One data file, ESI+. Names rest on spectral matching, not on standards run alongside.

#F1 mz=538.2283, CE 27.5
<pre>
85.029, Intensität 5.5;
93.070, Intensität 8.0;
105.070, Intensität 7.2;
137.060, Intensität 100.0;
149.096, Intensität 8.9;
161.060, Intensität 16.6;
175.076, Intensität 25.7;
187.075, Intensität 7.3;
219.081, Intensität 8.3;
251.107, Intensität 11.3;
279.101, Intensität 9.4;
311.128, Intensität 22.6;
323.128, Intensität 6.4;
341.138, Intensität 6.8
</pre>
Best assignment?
Formula C26H32O11, ion [M+NH4]+. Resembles Dehydrodiconiferyl alcohol 4-O-beta-D-glucopyranoside (COc1cc(C2Oc3c(OC)cc(C=CCO)cc3C2CO)ccc1OC1OC(CO)C(O)C(O)C1O) but not peak for peak; possibly an isomer.
Peak assignments: 85.029 = C4H5O2+; 137.060 = C8H9O2+; 161.060 = C10H9O2+; 175.076 = C11H11O2+; 187.075 = C12H11O2+; 219.081 = C16H11O+; 251.107 = C17H15O2+; 279.101 = C18H15O3+; 311.128 = C19H19O4+; 341.138 = C20H21O5+

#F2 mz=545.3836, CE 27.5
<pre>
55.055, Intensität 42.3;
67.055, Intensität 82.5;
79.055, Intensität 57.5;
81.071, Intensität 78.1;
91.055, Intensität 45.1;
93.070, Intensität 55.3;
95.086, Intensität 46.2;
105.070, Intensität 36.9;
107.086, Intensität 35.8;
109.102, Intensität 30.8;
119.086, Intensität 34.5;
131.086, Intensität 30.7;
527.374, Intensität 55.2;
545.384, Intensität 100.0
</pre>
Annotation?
Ion formula C33H53O6+; adduct and structure open.
Peak assignments: 55.055 = C4H7+; 67.055 = C5H7+; 79.055 = C6H7+; 81.071 = C6H9+; 91.055 = C7H7+; 93.070 = C7H9+; 95.086 = C7H11+; 105.070 = C8H9+; 107.086 = C8H11+; 109.102 = C8H13+; 119.086 = C9H11+; 131.086 = C10H11+; 527.374 = C33H51O5+ loss of H2O; 545.384 = C33H53O6+ precursor

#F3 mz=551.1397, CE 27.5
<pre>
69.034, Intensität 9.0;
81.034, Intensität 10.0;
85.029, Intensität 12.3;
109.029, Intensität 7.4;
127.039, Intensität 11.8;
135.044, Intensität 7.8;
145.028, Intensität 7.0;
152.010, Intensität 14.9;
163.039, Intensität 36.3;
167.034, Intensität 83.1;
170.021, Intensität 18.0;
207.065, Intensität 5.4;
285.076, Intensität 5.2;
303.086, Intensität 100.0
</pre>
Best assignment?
Likely formula C25H26O14 ([M+H]+, ion C25H27O14+). Likely class: Flavonoids.
Peak assignments: 69.034 = C4H5O+; 81.034 = C5H5O+; 85.029 = C4H5O2+; 109.029 = C6H5O2+; 127.039 = C6H7O3+; 135.044 = C8H7O2+; 145.028 = C9H5O2+; 152.010 = C7H4O4+•; 163.039 = C9H7O3+; 167.034 = C8H7O4+; 170.021 = C7H6O5+•; 207.065 = C11H11O4+; 285.076 = C16H13O5+; 303.086 = C16H15O6+

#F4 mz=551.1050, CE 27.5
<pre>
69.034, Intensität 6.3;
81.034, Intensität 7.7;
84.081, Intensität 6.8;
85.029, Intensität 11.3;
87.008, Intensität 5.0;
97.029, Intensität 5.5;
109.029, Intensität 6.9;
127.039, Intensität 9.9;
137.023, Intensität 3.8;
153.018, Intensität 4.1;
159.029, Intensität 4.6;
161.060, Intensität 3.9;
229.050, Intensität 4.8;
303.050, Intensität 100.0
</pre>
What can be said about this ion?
Neutral formula C24H22O15 ([M+H]+); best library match Quercetin 3-O-malonylglucoside, SMILES O=C(O)CC(=O)OCC1OC(Oc2c(-c3ccc(O)c(O)c3)oc3cc(O)cc(O)c3c2=O)C(O)C(O)C1O. A positional isomer or stereoisomer could give the same spectrum.
Peak assignments: 69.034 = C4H5O+; 81.034 = C5H5O+; 85.029 = C4H5O2+; 87.008 = C3H3O3+; 97.029 = C5H5O2+; 109.029 = C6H5O2+; 127.039 = C6H7O3+; 137.023 = C7H5O3+; 153.018 = C7H5O4+; 159.029 = C6H7O5+; 229.050 = C13H9O4+; 303.050 = C15H11O7+

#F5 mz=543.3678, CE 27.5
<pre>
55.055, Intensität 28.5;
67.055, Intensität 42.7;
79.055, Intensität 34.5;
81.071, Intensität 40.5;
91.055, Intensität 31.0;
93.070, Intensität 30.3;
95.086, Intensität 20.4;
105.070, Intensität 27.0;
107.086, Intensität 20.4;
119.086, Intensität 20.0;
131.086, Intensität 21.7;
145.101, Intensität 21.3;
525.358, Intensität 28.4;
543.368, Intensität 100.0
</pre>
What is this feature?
Ion formula C33H51O6+; adduct and structure open.
Peak assignments: 55.055 = C4H7+; 67.055 = C5H7+; 79.055 = C6H7+; 81.071 = C6H9+; 91.055 = C7H7+; 93.070 = C7H9+; 95.086 = C7H11+; 105.070 = C8H9+; 107.086 = C8H11+; 119.086 = C9H11+; 131.086 = C10H11+; 145.101 = C11H13+; 525.358 = C33H49O5+ loss of H2O; 543.368 = C33H51O6+ precursor

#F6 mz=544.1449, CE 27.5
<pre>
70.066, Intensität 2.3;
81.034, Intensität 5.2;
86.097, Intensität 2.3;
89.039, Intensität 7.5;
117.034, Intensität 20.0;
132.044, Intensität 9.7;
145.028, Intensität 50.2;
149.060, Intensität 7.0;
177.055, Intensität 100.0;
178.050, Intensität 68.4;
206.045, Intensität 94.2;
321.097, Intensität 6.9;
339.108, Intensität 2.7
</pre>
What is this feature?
Likely formula C26H25NO12 ([M+H]+, ion C26H26NO12+).
Peak assignments: 81.034 = C5H5O+; 89.039 = C7H5+; 117.034 = C8H5O+; 132.044 = C8H6NO+; 145.028 = C9H5O2+; 149.060 = C9H9O2+; 177.055 = C10H9O3+; 178.050 = C9H8NO3+; 206.045 = C10H8NO4+; 321.097 = C16H17O7+

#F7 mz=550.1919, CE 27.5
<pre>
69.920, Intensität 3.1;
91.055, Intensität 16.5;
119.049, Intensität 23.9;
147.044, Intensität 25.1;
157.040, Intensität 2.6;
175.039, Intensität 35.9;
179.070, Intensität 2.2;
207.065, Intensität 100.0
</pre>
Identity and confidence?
Ion formula C26H32NO12+; adduct and structure open.
Peak assignments: 91.055 = C7H7+; 119.049 = C8H7O+; 147.044 = C9H7O2+; 175.039 = C10H7O3+; 207.065 = C11H11O4+

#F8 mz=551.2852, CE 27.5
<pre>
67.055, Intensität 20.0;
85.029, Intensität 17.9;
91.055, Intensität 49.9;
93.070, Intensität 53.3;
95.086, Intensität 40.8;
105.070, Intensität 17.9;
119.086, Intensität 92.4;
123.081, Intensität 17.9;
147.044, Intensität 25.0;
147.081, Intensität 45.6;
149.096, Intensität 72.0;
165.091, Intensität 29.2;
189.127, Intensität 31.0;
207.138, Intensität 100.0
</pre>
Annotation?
Ion formula C29H43O10+; adduct and structure open.
Peak assignments: 67.055 = C5H7+; 85.029 = C4H5O2+; 91.055 = C7H7+; 93.070 = C7H9+; 95.086 = C7H11+; 105.070 = C8H9+; 119.086 = C9H11+; 123.081 = C8H11O+; 147.044 = C9H7O2+; 147.081 = C10H11O+; 149.096 = C10H13O+; 165.091 = C10H13O2+; 189.127 = C13H17O+; 207.138 = C13H19O2+

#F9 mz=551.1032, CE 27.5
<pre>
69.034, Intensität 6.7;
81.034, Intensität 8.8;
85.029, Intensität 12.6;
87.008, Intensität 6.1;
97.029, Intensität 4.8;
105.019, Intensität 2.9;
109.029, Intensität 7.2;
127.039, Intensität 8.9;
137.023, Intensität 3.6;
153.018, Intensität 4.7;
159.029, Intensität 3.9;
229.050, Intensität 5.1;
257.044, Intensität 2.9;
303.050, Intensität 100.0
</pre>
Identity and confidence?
C24H22O15, seen as [M+H]+. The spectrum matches Quercetin 3-O-malonylglucoside, O=C(O)CC(=O)OCC1OC(Oc2c(-c3ccc(O)c(O)c3)oc3cc(O)cc(O)c3c2=O)C(O)C(O)C1O (MSI level 2). Regioisomers cannot be ruled out by MS2.
Peak assignments: 69.034 = C4H5O+; 81.034 = C5H5O+; 85.029 = C4H5O2+; 87.008 = C3H3O3+; 97.029 = C5H5O2+; 105.019 = C3H5O4+; 109.029 = C6H5O2+; 127.039 = C6H7O3+; 137.023 = C7H5O3+; 153.018 = C7H5O4+; 159.029 = C6H7O5+; 229.050 = C13H9O4+; 257.044 = C14H9O5+; 303.050 = C15H11O7+

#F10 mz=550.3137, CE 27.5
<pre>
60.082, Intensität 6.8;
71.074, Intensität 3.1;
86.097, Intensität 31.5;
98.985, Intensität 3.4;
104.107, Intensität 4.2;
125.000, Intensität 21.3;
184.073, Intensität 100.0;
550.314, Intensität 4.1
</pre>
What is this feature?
Ion formula C26H49NO9P+; adduct and structure open.
Peak assignments: 60.082 = C3H10N+; 86.097 = C5H12N+; 104.107 = C5H14NO+; 125.000 = C2H6O4P+; 184.073 = C5H15NO4P+; 550.314 = C26H49NO9P+ precursor

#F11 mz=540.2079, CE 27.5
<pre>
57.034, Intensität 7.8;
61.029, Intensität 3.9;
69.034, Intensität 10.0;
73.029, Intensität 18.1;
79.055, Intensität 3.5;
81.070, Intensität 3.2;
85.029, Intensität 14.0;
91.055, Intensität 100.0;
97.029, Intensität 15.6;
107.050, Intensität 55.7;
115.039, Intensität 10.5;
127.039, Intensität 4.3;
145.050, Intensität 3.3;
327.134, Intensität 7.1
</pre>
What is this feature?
Likely formula C25H30O12 ([M+NH4]+, ion C25H34NO12+).
Peak assignments: 57.034 = C3H5O+; 69.034 = C4H5O+; 73.029 = C3H5O2+; 85.029 = C4H5O2+; 91.055 = C7H7+; 97.029 = C5H5O2+; 107.050 = C7H7O+; 115.039 = C5H7O3+; 127.039 = C6H7O3+

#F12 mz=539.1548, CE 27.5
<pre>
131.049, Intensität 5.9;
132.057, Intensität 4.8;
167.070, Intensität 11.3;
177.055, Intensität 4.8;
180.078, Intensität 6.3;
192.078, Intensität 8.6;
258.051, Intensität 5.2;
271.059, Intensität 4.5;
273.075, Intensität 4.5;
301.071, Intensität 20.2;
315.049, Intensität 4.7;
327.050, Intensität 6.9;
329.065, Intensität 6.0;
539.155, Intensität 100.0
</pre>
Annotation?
Likely formula C28H26O11 ([M+H]+, ion C28H27O11+).
Peak assignments: 131.049 = C9H7O+; 132.057 = C9H8O+•; 167.070 = C9H11O3+; 177.055 = C10H9O3+; 180.078 = C10H12O3+•; 192.078 = C11H12O3+•; 271.059 = C15H11O5+; 273.075 = C15H13O5+; 301.071 = C16H13O6+; 327.050 = C17H11O7+; 539.155 = C28H27O11+ precursor
Chance of each structure for C28H26O11 [M+H]+: 5-MethoxyanthocercinA, COc1ccc(-c2coc3c4c(c(OC)cc3c2=O)OC(c2cc(OC)c(O)c(OC)c2)C(CO)O4)cc1O (0.09); COc1cc(O)c2c(=O)cc(-c3cc(OC)c4c(c3)OC(c3cc(OC)c(O)c(OC)c3)C(CO)O4)oc2c1 (in silico) (0.04); not listed (0.87)

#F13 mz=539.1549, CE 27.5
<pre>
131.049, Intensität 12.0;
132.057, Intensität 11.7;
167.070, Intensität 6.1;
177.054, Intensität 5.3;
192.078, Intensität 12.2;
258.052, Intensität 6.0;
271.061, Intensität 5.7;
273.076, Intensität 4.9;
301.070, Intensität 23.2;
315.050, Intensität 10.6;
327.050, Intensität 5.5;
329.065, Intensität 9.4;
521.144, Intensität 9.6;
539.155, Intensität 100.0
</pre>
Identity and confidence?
Ion formula C28H27O11+; adduct and structure open.
Peak assignments: 131.049 = C9H7O+; 132.057 = C9H8O+•; 167.070 = C9H11O3+; 177.054 = C10H9O3+; 192.078 = C11H12O3+•; 258.052 = C14H10O5+•; 271.061 = C15H11O5+; 273.076 = C15H13O5+; 301.070 = C16H13O6+; 315.050 = C16H11O7+; 327.050 = C17H11O7+; 329.065 = C17H13O7+; 521.144 = C28H25O10+ loss of H2O; 539.155 = C28H27O11+ precursor

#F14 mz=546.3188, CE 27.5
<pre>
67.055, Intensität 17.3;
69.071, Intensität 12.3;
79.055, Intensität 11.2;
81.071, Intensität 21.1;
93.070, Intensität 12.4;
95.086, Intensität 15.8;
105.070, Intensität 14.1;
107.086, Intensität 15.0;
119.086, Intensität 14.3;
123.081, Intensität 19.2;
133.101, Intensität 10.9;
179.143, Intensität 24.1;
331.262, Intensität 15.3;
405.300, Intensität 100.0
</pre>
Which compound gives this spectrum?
Ion formula C27H49NO8P+; adduct and structure open.
Peak assignments: 67.055 = C5H7+; 69.071 = C5H9+; 79.055 = C6H7+; 81.071 = C6H9+; 93.070 = C7H9+; 95.086 = C7H11+; 105.070 = C8H9+; 107.086 = C8H11+; 119.086 = C9H11+; 123.081 = C8H11O+; 133.101 = C10H13+; 179.143 = C12H19O+; 331.262 = C22H35O2+; 405.300 = C25H41O4+

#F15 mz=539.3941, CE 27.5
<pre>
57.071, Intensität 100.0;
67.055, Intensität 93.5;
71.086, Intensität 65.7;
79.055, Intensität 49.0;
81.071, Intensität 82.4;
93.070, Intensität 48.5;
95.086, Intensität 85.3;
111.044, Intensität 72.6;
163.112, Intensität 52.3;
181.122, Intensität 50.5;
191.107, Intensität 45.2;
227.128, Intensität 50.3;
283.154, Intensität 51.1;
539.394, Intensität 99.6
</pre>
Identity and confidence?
Ion formula C31H55O7+; adduct and structure open.
Peak assignments: 57.071 = C4H9+; 67.055 = C5H7+; 71.086 = C5H11+; 79.055 = C6H7+; 81.071 = C6H9+; 93.070 = C7H9+; 95.086 = C7H11+; 111.044 = C6H7O2+; 163.112 = C11H15O+; 181.122 = C11H17O2+; 191.107 = C12H15O2+; 227.128 = C12H19O4+; 283.154 = C15H23O5+; 539.394 = C31H55O7+ precursor

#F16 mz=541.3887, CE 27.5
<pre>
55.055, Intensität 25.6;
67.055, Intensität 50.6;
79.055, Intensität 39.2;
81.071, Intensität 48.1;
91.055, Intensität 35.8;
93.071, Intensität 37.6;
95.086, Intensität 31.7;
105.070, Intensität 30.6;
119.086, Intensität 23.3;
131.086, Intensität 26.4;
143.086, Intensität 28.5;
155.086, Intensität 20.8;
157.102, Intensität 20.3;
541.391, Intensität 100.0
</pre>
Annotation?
Ion formula C34H53O5+; adduct and structure open.
Peak assignments: 55.055 = C4H7+; 67.055 = C5H7+; 79.055 = C6H7+; 81.071 = C6H9+; 91.055 = C7H7+; 93.071 = C7H9+; 95.086 = C7H11+; 105.070 = C8H9+; 119.086 = C9H11+; 131.086 = C10H11+; 143.086 = C11H11+; 155.086 = C12H11+; 157.102 = C12H13+; 541.391 = C34H53O5+ precursor

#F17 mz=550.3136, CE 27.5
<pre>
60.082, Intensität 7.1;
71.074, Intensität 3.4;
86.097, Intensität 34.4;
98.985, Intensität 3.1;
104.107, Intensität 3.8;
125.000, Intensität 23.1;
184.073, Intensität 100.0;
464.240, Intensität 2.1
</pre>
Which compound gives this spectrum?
Ion formula C26H49NO9P+; adduct and structure open.
Peak assignments: 60.082 = C3H10N+; 86.097 = C5H12N+; 125.000 = C2H6O4P+; 184.073 = C5H15NO4P+

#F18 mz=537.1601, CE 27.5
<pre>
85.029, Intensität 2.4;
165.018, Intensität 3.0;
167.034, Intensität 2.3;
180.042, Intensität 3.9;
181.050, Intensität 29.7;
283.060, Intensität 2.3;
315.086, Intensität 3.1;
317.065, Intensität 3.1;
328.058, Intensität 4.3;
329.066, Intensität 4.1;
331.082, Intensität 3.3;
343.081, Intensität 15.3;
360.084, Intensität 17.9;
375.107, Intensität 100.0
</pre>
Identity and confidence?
Likely formula C25H28O13 ([M+H]+, ion C25H29O13+).
Peak assignments: 181.050 = C9H9O4+; 329.066 = C17H13O7+; 343.081 = C18H15O7+; 360.084 = C18H16O8+•; 375.107 = C19H19O8+

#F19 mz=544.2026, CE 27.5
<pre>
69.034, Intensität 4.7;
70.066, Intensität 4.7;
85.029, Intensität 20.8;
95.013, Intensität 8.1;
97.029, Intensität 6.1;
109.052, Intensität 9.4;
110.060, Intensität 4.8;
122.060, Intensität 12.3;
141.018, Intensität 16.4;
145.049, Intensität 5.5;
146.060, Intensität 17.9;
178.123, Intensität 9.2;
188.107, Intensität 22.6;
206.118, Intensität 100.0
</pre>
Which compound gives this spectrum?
Ion formula C24H34NO13+; adduct and structure open.
Peak assignments: 69.034 = C4H5O+; 70.066 = C4H8N+; 85.029 = C4H5O2+; 95.013 = C5H3O2+; 97.029 = C5H5O2+; 110.060 = C6H8NO+; 122.060 = C7H8NO+; 141.018 = C6H5O4+; 145.049 = C6H9O4+; 146.060 = C9H8NO+; 178.123 = C11H16NO+; 188.107 = C12H14NO+; 206.118 = C12H16NO2+

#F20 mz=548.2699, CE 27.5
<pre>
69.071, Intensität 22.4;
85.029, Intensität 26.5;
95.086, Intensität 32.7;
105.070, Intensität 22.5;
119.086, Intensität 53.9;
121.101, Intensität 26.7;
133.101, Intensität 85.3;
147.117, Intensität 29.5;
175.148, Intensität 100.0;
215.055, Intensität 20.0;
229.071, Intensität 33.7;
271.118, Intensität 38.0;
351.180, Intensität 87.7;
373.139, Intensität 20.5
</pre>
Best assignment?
Likely formula C25H38O12 ([M+NH4]+, ion C25H42NO12+).
Peak assignments: 69.071 = C5H9+; 85.029 = C4H5O2+; 95.086 = C7H11+; 105.070 = C8H9+; 119.086 = C9H11+; 121.101 = C9H13+; 133.101 = C10H13+; 147.117 = C11H15+; 175.148 = C13H19+; 215.055 = C9H11O6+; 229.071 = C10H13O6+; 271.118 = C13H19O6+; 351.180 = C19H27O6+

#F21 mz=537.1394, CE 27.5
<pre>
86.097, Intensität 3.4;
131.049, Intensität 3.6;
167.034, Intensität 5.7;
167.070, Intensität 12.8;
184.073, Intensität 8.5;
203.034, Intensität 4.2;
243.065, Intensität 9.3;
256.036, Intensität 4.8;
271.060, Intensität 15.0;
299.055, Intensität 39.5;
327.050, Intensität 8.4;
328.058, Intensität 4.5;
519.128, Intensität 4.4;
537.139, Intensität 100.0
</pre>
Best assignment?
Ion formula C28H25O11+; adduct and structure open.
Peak assignments: 131.049 = C9H7O+; 167.034 = C8H7O4+; 167.070 = C9H11O3+; 184.073 = C9H12O4+•; 203.034 = C11H7O4+; 243.065 = C14H11O4+; 256.036 = C14H8O5+•; 271.060 = C15H11O5+; 299.055 = C16H11O6+; 327.050 = C17H11O7+; 328.058 = C17H12O7+•; 519.128 = C28H23O10+ loss of H2O; 537.139 = C28H25O11+ precursor

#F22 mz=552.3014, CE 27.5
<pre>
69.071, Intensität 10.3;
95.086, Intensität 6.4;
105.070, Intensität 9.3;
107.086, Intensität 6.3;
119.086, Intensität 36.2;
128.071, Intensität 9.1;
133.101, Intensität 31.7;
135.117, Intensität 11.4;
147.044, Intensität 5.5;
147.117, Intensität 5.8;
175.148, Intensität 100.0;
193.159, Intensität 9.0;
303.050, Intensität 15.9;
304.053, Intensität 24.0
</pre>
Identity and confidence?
Ion formula C25H46NO12+; adduct and structure open.
Peak assignments: 69.071 = C5H9+; 95.086 = C7H11+; 105.070 = C8H9+; 107.086 = C8H11+; 119.086 = C9H11+; 133.101 = C10H13+; 135.117 = C10H15+; 147.044 = C9H7O2+; 147.117 = C11H15+; 175.148 = C13H19+; 193.159 = C13H21O+; 303.050 = C15H11O7+

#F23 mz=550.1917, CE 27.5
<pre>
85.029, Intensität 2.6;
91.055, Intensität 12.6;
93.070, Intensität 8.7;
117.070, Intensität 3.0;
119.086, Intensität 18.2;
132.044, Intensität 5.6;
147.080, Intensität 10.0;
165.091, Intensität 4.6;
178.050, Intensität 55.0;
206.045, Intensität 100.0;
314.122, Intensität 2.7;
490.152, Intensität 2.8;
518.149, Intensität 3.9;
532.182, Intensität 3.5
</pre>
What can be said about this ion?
Ion formula C26H32NO12+; adduct and structure open.
Peak assignments: 91.055 = C7H7+; 93.070 = C7H9+; 119.086 = C9H11+; 132.044 = C8H6NO+; 147.080 = C10H11O+; 165.091 = C10H13O2+; 178.050 = C9H8NO3+; 206.045 = C10H8NO4+

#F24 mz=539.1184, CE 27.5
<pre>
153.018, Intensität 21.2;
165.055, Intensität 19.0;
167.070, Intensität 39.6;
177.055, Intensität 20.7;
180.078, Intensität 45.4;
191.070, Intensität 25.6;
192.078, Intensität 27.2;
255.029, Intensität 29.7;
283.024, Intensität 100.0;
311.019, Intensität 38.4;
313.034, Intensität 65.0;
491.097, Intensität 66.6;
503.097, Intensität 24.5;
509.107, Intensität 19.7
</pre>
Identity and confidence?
Likely formula C27H22O12 ([M+H]+, ion C27H23O12+).
Peak assignments: 153.018 = C7H5O4+; 165.055 = C9H9O3+; 167.070 = C9H11O3+; 177.055 = C10H9O3+; 180.078 = C10H12O3+•; 191.070 = C11H11O3+; 192.078 = C11H12O3+•; 313.034 = C16H9O7+; 491.097 = C26H19O10+ loss of CH4O2; 503.097 = C27H19O10+ loss of 2 H2O; 509.107 = C26H21O11+ loss of CH2O

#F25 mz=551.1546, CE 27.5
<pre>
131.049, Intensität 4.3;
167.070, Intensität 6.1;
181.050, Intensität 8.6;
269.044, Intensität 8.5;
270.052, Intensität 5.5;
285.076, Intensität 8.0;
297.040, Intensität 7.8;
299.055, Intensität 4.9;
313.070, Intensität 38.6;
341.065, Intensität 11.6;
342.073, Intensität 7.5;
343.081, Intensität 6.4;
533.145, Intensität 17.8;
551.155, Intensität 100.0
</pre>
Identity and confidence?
Ion formula C29H27O11+; adduct and structure open.
Peak assignments: 131.049 = C9H7O+; 167.070 = C9H11O3+; 181.050 = C9H9O4+; 269.044 = C15H9O5+; 270.052 = C15H10O5+•; 285.076 = C16H13O5+; 297.040 = C16H9O6+; 299.055 = C16H11O6+; 313.070 = C17H13O6+; 341.065 = C18H13O7+; 342.073 = C18H14O7+•; 343.081 = C18H15O7+; 533.145 = C29H25O10+ loss of H2O; 551.155 = C29H27O11+ precursor

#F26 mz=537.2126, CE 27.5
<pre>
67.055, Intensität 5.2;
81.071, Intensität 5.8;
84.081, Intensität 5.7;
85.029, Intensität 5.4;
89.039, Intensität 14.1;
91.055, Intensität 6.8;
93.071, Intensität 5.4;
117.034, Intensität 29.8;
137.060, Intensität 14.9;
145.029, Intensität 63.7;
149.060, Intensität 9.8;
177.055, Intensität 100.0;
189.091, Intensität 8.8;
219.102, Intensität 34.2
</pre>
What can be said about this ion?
Ion formula C30H33O9+; adduct and structure open.
Peak assignments: 67.055 = C5H7+; 81.071 = C6H9+; 85.029 = C4H5O2+; 89.039 = C7H5+; 91.055 = C7H7+; 93.071 = C7H9+; 117.034 = C8H5O+; 137.060 = C8H9O2+; 145.029 = C9H5O2+; 149.060 = C9H9O2+; 177.055 = C10H9O3+; 189.091 = C12H13O2+; 219.102 = C13H15O3+

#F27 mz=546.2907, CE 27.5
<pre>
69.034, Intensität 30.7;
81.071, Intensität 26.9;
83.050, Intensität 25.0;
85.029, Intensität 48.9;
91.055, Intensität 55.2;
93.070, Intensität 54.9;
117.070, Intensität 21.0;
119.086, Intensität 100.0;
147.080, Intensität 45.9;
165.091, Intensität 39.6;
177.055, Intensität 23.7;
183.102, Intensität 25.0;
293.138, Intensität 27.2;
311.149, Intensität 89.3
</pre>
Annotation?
Likely formula C26H40O11 ([M+NH4]+, ion C26H44NO11+).
Peak assignments: 69.034 = C4H5O+; 81.071 = C6H9+; 83.050 = C5H7O+; 85.029 = C4H5O2+; 91.055 = C7H7+; 93.070 = C7H9+; 117.070 = C9H9+; 119.086 = C9H11+; 147.080 = C10H11O+; 165.091 = C10H13O2+; 177.055 = C10H9O3+; 183.102 = C10H15O3+; 293.138 = C16H21O5+; 311.149 = C16H23O6+

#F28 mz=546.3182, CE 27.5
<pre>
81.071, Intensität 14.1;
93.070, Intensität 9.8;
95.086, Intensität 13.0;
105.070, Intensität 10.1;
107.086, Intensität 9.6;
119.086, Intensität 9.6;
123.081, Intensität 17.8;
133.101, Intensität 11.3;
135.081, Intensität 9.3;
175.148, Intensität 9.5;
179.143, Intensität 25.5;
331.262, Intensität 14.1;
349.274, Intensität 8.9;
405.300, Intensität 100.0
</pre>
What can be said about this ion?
Ion formula C27H49NO8P+; adduct and structure open.
Peak assignments: 81.071 = C6H9+; 93.070 = C7H9+; 95.086 = C7H11+; 105.070 = C8H9+; 107.086 = C8H11+; 119.086 = C9H11+; 123.081 = C8H11O+; 133.101 = C10H13+; 135.081 = C9H11O+; 175.148 = C13H19+; 179.143 = C12H19O+; 349.274 = C22H37O3+; 405.300 = C25H41O4+

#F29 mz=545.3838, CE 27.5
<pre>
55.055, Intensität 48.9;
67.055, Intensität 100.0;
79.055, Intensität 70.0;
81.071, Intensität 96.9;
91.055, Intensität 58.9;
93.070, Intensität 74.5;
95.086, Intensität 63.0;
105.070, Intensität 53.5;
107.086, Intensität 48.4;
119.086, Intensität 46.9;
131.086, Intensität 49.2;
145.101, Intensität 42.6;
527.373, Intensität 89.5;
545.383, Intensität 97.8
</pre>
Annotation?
Ion formula C33H53O6+; adduct and structure open.
Peak assignments: 55.055 = C4H7+; 67.055 = C5H7+; 79.055 = C6H7+; 81.071 = C6H9+; 91.055 = C7H7+; 93.070 = C7H9+; 95.086 = C7H11+; 105.070 = C8H9+; 107.086 = C8H11+; 119.086 = C9H11+; 131.086 = C10H11+; 145.101 = C11H13+; 527.373 = C33H51O5+ loss of H2O; 545.383 = C33H53O6+ precursor

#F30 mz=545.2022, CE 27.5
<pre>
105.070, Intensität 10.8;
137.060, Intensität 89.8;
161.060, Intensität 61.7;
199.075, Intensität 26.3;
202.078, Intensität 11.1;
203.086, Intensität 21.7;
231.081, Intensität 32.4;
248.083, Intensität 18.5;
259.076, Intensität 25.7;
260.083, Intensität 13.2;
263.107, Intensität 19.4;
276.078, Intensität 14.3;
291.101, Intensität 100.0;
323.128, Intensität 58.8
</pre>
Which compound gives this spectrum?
Ion formula C28H33O11+; adduct and structure open.
Peak assignments: 105.070 = C8H9+; 137.060 = C8H9O2+; 161.060 = C10H9O2+; 199.075 = C13H11O2+; 202.078 = C16H10+•; 203.086 = C16H11+; 231.081 = C17H11O+; 248.083 = C17H12O2+•; 259.076 = C18H11O2+; 260.083 = C18H12O2+•; 263.107 = C18H15O2+; 276.078 = C18H12O3+•; 291.101 = C19H15O3+; 323.128 = C20H19O4+

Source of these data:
Source given for the study: Albizia julibrissin
MS platform: Q Exactive
Study: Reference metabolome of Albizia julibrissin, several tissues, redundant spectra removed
